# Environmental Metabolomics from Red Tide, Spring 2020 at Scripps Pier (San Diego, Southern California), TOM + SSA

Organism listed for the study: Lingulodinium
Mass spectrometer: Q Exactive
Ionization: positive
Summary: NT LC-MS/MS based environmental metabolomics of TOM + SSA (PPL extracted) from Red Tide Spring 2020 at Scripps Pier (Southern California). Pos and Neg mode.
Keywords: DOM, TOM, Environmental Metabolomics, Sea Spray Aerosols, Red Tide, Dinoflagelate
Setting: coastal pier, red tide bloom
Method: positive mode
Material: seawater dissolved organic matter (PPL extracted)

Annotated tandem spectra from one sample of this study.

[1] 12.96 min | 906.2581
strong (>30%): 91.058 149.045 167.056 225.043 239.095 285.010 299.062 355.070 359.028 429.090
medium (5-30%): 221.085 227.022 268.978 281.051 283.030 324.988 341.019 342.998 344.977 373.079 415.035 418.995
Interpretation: Unknown.

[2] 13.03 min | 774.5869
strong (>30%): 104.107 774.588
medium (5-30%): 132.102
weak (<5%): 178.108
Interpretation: Tentative composition C46H80NO8+.
Peaks:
- 104.107: C5H14NO+
- 132.102: C6H14NO2+
- 774.588: precursor

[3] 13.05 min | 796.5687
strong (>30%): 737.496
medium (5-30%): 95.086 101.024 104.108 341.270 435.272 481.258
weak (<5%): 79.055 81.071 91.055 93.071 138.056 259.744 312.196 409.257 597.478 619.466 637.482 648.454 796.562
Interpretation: Tentative composition C46H79NNaO8+.
Peaks:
- 95.086: C7H11+
- 101.024: C4H5O3+
- 104.108: C5H14NO+
- 341.270: C20H37O4+
- 409.257: C21H38NaO6+
- 435.272: C23H40NaO6+
- 481.258: C27H38NaO6+
- 737.496: C43H70NaO8+
- 796.562: precursor

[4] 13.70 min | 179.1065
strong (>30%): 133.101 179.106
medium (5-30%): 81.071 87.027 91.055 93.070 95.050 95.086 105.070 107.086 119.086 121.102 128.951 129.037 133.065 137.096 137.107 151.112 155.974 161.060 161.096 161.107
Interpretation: The ion is C11H15O2+.
Peaks:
- 81.071: C6H9+
- 91.055: C7H7+
- 93.070: C7H9+
- 95.050: C6H7O+
- 95.086: C7H11+
- 105.070: C8H9+
- 107.086: C8H11+
- 119.086: C9H11+
- 121.102: C9H13+
- 133.065: C9H9O+
- 133.101: C10H13+
- 137.096: C9H13O+
- 151.112: C10H15O+
- 161.096: C11H13O+
- 179.106: precursor

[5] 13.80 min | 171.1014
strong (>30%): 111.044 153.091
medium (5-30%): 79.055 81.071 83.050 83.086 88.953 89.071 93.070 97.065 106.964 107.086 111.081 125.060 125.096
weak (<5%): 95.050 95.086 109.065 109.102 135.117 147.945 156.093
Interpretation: The ion is C9H15O3+.
Peaks:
- 79.055: C6H7+
- 81.071: C6H9+
- 83.050: C5H7O+
- 83.086: C6H11+
- 93.070: C7H9+
- 95.050: C6H7O+
- 95.086: C7H11+
- 97.065: C6H9O+
- 107.086: C8H11+
- 109.065: C7H9O+
- 109.102: C8H13+
- 111.044: C6H7O2+
- 111.081: C7H11O+
- 125.060: C7H9O2+
- 125.096: C8H13O+
- 153.091: C9H13O2+

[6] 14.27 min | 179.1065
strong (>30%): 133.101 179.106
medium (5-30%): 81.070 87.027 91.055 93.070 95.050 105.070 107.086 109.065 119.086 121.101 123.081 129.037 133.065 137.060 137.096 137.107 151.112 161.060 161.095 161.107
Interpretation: The ion is C11H15O2+.
Peaks:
- 81.070: C6H9+
- 91.055: C7H7+
- 93.070: C7H9+
- 95.050: C6H7O+
- 105.070: C8H9+
- 107.086: C8H11+
- 109.065: C7H9O+
- 119.086: C9H11+
- 121.101: C9H13+
- 123.081: C8H11O+
- 133.065: C9H9O+
- 133.101: C10H13+
- 137.060: C8H9O2+
- 137.096: C9H13O+
- 151.112: C10H15O+
- 161.095: C11H13O+
- 179.106: precursor
